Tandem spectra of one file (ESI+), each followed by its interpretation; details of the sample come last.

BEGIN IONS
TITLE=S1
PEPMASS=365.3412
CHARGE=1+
95.0856 49 C7H11+
97.1012 33 C7H13+
109.1012 83 C8H13+
111.1169 21 C8H15+
113.0597 100 C6H9O2+
123.0804 30 C8H11O+
123.1168 74 C9H15+
127.0753 34 C7H11O2+
137.0959 40 C9H13O+
137.1324 67 C10H17+
141.0909 27 C8H13O2+
151.1117 24 C10H15O+
151.1481 54 C11H19+
155.1066 42 C9H15O2+
165.1273 22 C11H17O+
165.1637 32 C12H21+
169.1223 20 C10H17O2+
179.1430 25 C12H19O+
179.1793 20 C13H23+
197.1535 18 C12H21O2+
347.3301 28 C24H43O+ (loss of H2O)
365.3408 43 C24H45O2+ precursor
END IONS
Composition C24H45O2+; not identified further. Confidence 0.96. RT = 2286 s

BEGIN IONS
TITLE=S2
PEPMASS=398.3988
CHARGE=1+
97.1011 6 C7H13+
99.0802 4 C6H11O+
109.1011 3
111.1166 4 C8H15+
213.0551 3
268.2975 3
270.3146 5 C18H40N+
271.2049 4
298.3092 4
310.3464 11 C21H44N+ (loss of C4H8O2)
312.2885 4 C19H38NO2+ (loss of C6H14)
315.2291 3
323.3303 5 C22H43O+ (loss of C3H9NO)
338.3428 15 C22H44NO+ (loss of C3H8O)
338.3729 12
342.2497 7
352.3568 5 C23H46NO+ (loss of C2H6O)
366.3376 4
368.3885 18 C24H50NO+ (loss of CH2O)
369.3905 4
380.3877 100 C25H50NO+ (loss of H2O)
398.3980 44 C25H52NO2+ precursor
END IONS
Ion C25H52NO2+, likely [M+H]+ of C25H51NO2; structure open. Confidence 0.93. RT = 2300 s

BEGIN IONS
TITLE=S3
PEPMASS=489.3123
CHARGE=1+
265.0620 2
321.1249 19 C17H22O4P+
377.1873 100 C21H30O4P+
433.2495 27 C25H38O4P+ (loss of C4H8)
489.3119 2 C29H46O4P+ precursor
END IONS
Ion C29H46O4P+, likely [M+H]+ of C29H45O4P; structure open. Confidence 0.92. RT = 2371 s.
Structure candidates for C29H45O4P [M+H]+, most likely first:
- bis(2,4-ditert-butylphenyl) methyl phosphate, COP(=O)(Oc1ccc(C(C)(C)C)cc1C(C)(C)C)Oc1ccc(C(C)(C)C)cc1C(C)(C)C (0.31)
- none of these (0.69)

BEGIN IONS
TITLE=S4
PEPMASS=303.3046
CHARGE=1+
93.0699 3 C7H9+
95.0856 7 C7H11+
97.1012 2 C7H13+
107.0855 4 C8H11+
109.1012 6 C8H13+
121.1012 11 C9H13+
123.1168 4 C9H15+
135.1168 16 C10H15+
137.1324 2 C10H17+
149.1324 13 C11H17+
151.1480 1 C11H19+
163.1481 8 C12H19+
177.1637 5 C13H21+
191.1793 3 C14H23+
205.1950 3 C15H25+ (loss of C7H14)
207.2105 1 C15H27+ (loss of C7H12)
219.2107 3 C16H27+ (loss of C6H12)
221.2262 2 C16H29+ (loss of C6H10)
233.2261 3 C17H29+ (loss of C5H10)
247.2419 3 C18H31+ (loss of C4H8)
261.2577 1 C19H33+ (loss of C3H6)
303.3044 100 C22H39+ precursor
END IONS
Composition C22H39+; not identified further. Confidence 1.00. RT = 2374 s.
Structure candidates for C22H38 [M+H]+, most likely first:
- CCC=CCC=CCC=CCC=CCCCCCCCCC (in silico) (0.11)
- none of these (0.89)

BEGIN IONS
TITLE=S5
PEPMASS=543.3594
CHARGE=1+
225.0674 2
281.1302 2
375.1716 13 C21H28O4P+
413.2232 2
431.2344 100 C25H36O4P+
469.2863 5 C29H42O3P+ (loss of C4H10O)
487.2970 57 C29H44O4P+ (loss of C4H8)
543.3593 10 C33H52O4P+ precursor
END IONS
Ion C33H52O4P+, likely [M+H]+ of C33H51O4P; structure open. Confidence 0.91. RT = 2376 s.
Structure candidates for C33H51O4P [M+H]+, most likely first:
- CCC(C)OP1(=O)Oc2c(cc(C(C)(C)C)cc2C(C)(C)C)Cc2cc(C(C)(C)C)cc(C(C)(C)C)c2O1 (0.14)
- none of these (0.86)

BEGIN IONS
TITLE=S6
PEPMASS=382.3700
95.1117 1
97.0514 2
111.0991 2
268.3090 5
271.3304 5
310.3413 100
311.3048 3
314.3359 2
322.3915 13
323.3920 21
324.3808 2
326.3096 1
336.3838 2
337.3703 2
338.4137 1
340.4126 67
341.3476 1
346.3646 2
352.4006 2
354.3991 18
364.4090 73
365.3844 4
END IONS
No annotation. RT = 2466 s

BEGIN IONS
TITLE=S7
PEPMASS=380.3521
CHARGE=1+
110.0601 2
111.0441 100 C6H7O2+
270.3154 98 C18H40N+
380.3528 20 C24H46NO2+ precursor
END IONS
Ion C24H46NO2+, likely [M+H]+ of C24H45NO2; structure open. Confidence 0.92. RT = 2475 s.
Structure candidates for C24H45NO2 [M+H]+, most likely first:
- CCCCCCCCCCCCCCCCCCNCc1ccc(CO)o1 (in silico) (0.23)
- none of these (0.77)

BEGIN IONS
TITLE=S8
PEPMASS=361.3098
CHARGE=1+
95.0855 3
97.1012 5 C7H13+
107.0491 3
109.1011 4
111.1169 10 C8H15+
119.0490 2
123.1168 3
125.1324 4 C9H17+
133.0648 2
135.0803 28 C9H11O+
137.1322 2
147.0803 6 C10H11O+
149.0959 7 C10H13O+
151.0753 9 C9H11O2+
163.1116 2
165.0909 7 C10H13O2+
175.1116 100 C12H15O+
189.1271 2
203.1431 2
217.1586 3
305.1299 5
361.3098 63 C24H41O2+ precursor
END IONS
The ion is best explained as C24H41O2+. RT = 2480 s

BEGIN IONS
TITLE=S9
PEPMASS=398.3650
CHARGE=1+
100.0758 13 C5H10NO+
114.0914 66 C6H12NO+
191.1433 1
268.3002 3
280.2999 62 C19H38N+
282.3156 2
296.3312 41 C20H42N+
298.3106 21 C19H40NO+
312.3263 12 C20H42NO+ (loss of C4H6O2)
338.3416 100 C22H44NO+ (loss of C2H4O2)
368.3888 6
380.3875 3
END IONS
Ion C24H48NO3+, likely [M+H]+ of C24H47NO3; structure open. Class: Carboxylic acids and derivatives. Confidence 0.92. RT = 2535 s

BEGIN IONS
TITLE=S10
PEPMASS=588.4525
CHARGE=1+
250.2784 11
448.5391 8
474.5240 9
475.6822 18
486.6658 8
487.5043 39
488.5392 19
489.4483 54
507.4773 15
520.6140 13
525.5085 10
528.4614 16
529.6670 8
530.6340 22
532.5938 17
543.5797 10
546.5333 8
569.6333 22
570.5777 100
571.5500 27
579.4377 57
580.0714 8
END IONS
Not annotated. RT = 2558 s

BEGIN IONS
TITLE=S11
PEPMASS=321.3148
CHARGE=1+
95.0856 15 C7H11+
97.1013 16 C7H13+
107.0857 2 C8H11+
109.1013 13 C8H13+
111.1169 10 C8H15+
121.1013 6 C9H13+
123.1169 9 C9H15+
125.1326 3 C9H17+
135.1169 8 C10H15+
137.1325 4 C10H17+
149.1326 7 C11H17+
151.1483 3 C11H19+
163.1481 5 C12H19+
165.1636 2 C12H21+
177.1638 3 C13H21+
191.1796 2 C14H23+
205.1950 2 C15H25+
219.2106 2 C16H27+
233.2264 2 C17H29+ (loss of C5H12O)
247.2420 2 C18H31+ (loss of C4H10O)
303.3046 30 C22H39+ (loss of H2O)
321.3152 100 C22H41O+ precursor
END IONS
Composition C22H41O+; not identified further. Class: Fatty Acyls. Confidence 1.00. RT = 2635 s

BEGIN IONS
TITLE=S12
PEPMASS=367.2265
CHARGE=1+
95.0854 4 C7H11+
97.1011 5 C7H13+
109.1012 5 C8H13+
111.1166 3 C8H15+
123.1166 4 C9H15+
227.1060 6 C15H15O2+
237.0912 2
254.1294 2
255.1013 31 C16H15O3+
283.1690 16 C19H23O2+ (loss of C5H8O)
284.2946 52
285.2978 9
293.1532 2
295.1681 2
310.1919 4
311.1638 65 C20H23O3+ (loss of C4H8)
311.2361 10 C22H31O+ (loss of C2O2)
324.3618 16
325.3650 5
327.1948 3 C21H27O3+ (loss of C3H4)
339.2316 64 C23H31O2+ (loss of CO)
367.2267 100 C24H31O3+ precursor
END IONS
Composition C24H31O3+; not identified further. Confidence 0.95. RT = 2700 s

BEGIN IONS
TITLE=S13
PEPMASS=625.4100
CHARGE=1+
91.0543 100 C7H7+
95.0492 3
95.0856 1
97.0285 1
105.0335 17 C7H5O+
105.0699 4
109.1013 1
111.0441 7 C6H7O2+
129.0545 2
171.0803 4
173.0960 3
195.0802 1
201.0909 3
215.0704 2
251.0917 1
331.1302 7
387.1933 3
456.2011 4
457.2042 5
512.2639 5
513.2668 11
569.3280 3
END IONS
Composition C38H57O7+; not identified further. Another ion of the same compound would help confirm this. Confidence 0.91. RT = 2729 s

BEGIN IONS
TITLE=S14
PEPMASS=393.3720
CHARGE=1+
95.0855 70 C7H11+
97.1011 40 C7H13+
109.1011 85 C8H13+
111.1168 40 C8H15+
113.0595 29 C6H9O2+
123.1167 85 C9H15+
137.0959 16 C9H13O+
137.1322 100 C10H17+
141.0907 20 C8H13O2+
151.1479 42 C11H19+
165.1272 23 C11H17O+
165.1635 32 C12H21+
179.1430 20 C12H19O+
179.1791 29 C13H23+
183.1376 83 C11H19O2+
207.1738 21 C14H23O+
221.1898 17 C15H25O+
249.2207 15 C17H29O+
291.2674 14 C20H35O+
357.3510 15 C26H45+ (loss of 2 H2O)
375.3614 40 C26H47O+ (loss of H2O)
393.3715 47 C26H49O2+ precursor
END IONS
Tentative composition C26H49O2+. Confidence 0.82. RT = 2777 s

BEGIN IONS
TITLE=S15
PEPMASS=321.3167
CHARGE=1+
93.0701 2 C7H9+
95.0857 10 C7H11+
97.0649 21 C6H9O+
97.1013 10 C7H13+
107.0856 3 C8H11+
109.1013 9 C8H13+
111.0806 2 C7H11O+
111.1170 6 C8H15+
121.1013 7 C9H13+
123.1169 5 C9H15+
125.1326 2 C9H17+
135.1169 6 C10H15+
137.1325 3 C10H17+
149.1326 4 C11H17+
151.1482 1 C11H19+
163.1481 2 C12H19+
177.1638 2 C13H21+
191.1795 1 C14H23+
205.1951 1 C15H25+
219.2108 1 C16H27+
303.3047 10 C22H39+ (loss of H2O)
321.3153 100 C22H41O+ precursor
END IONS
Composition C22H41O+; not identified further. Class: Fatty Acyls. Confidence 1.00. RT = 2796 s

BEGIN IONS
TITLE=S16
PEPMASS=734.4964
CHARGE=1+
95.0855 3
104.1070 3
109.1015 1
121.1012 2
123.1165 2
124.9994 2
135.1168 1
155.0104 1
184.0732 100 C5H15NO4P+
185.0767 11
186.0778 2
219.2108 1
237.2205 2
239.2349 2
313.2735 1
314.2782 1
549.4840 2
550.4907 29
637.4226 1
END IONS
Ion C38H73NO10P+, likely [M+H]+ of C38H72NO10P; structure open. Class: Glycerophospholipids. Confidence 0.93. RT = 2810 s

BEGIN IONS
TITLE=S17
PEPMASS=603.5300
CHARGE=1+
93.0700 19 C7H9+
95.0856 100 C7H11+
96.0889 24
97.1012 30 C7H13+
98.1047 8
107.0855 18 C8H11+
109.1012 49 C8H13+
110.1045 16
111.1169 13 C8H15+
113.0963 8
121.1012 35 C9H13+
122.1046 9
123.1168 19 C9H15+
135.1168 32 C10H15+
136.1202 11
137.1322 13 C10H17+
139.1115 8
149.1325 18 C11H17+
150.1360 8
163.1481 9 C12H19+
265.2527 19 C18H33O+
266.2554 11
END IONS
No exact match. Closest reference: DG 34:1 ([M+H-H2O]+ 577.5190), shifted by +26.0157 (+C2H2). (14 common, 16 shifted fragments) Ion formula C39H71O4+. The scaffold is a hypothesis. RT = 2867 s

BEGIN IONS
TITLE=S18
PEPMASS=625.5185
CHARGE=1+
91.0542 50 C7H7+
93.0698 85 C7H9+
95.0855 100 C7H11+
97.0648 8 C6H9O+
97.1011 27 C7H13+
105.0698 25 C8H9+
107.0854 48 C8H11+
109.1011 53 C8H13+
117.0698 12 C9H9+
119.0853 23 C9H11+
121.1010 63 C9H13+
123.1167 16 C9H15+
131.0854 15 C10H11+
133.1010 16 C10H13+
135.1165 39 C10H15+
145.1010 12 C11H13+
147.1165 9 C11H15+
149.1322 16 C11H17+
163.1485 8 C12H19+
177.1633 10 C13H21+
541.4550 9
625.5147 13 C41H69O4+ precursor
END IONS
Tentative composition C41H69O4+. RT = 2907 s

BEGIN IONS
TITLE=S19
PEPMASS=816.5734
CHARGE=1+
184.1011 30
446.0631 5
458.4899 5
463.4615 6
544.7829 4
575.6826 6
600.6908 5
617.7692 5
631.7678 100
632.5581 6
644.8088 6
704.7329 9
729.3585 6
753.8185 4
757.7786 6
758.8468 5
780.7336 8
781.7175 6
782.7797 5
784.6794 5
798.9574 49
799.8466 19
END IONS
Unknown. RT = 2911 s

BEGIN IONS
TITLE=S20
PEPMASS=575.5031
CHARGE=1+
93.0698 15 C7H9+
95.0855 84 C7H11+
97.0649 12 C6H9O+
97.1012 29 C7H13+
107.0855 11 C8H11+
109.1011 53 C8H13+
111.1168 11 C8H15+
119.0852 9 C9H11+
121.1011 30 C9H13+
123.1167 34 C9H15+
133.1012 8 C10H13+
135.1167 22 C10H15+
137.1325 17 C10H17+
149.1323 13 C11H17+
161.1323 10 C12H17+
163.1478 8 C12H19+
239.2365 11 C16H31O+
245.2263 9 C18H29+
313.2734 88 C19H37O3+
339.2903 8 C21H39O3+
367.2835 11 C22H39O4+
575.5009 100 C37H67O4+ precursor
END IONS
Ion C37H67O4+, likely [M+H-H2O]+ of C37H68O5; structure open. Class: Glycerolipids. Confidence 0.92. RT = 2930 s

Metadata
Organism or sample type: Homo sapiens
Acquired on: LTQ Orbitrap Velos
Preparation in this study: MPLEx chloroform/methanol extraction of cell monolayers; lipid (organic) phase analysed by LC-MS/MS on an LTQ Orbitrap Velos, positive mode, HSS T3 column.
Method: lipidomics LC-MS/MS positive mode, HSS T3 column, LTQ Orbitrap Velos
Time: 36 h
Material: primary human airway epithelial cells
Treatment: mock infection
Project: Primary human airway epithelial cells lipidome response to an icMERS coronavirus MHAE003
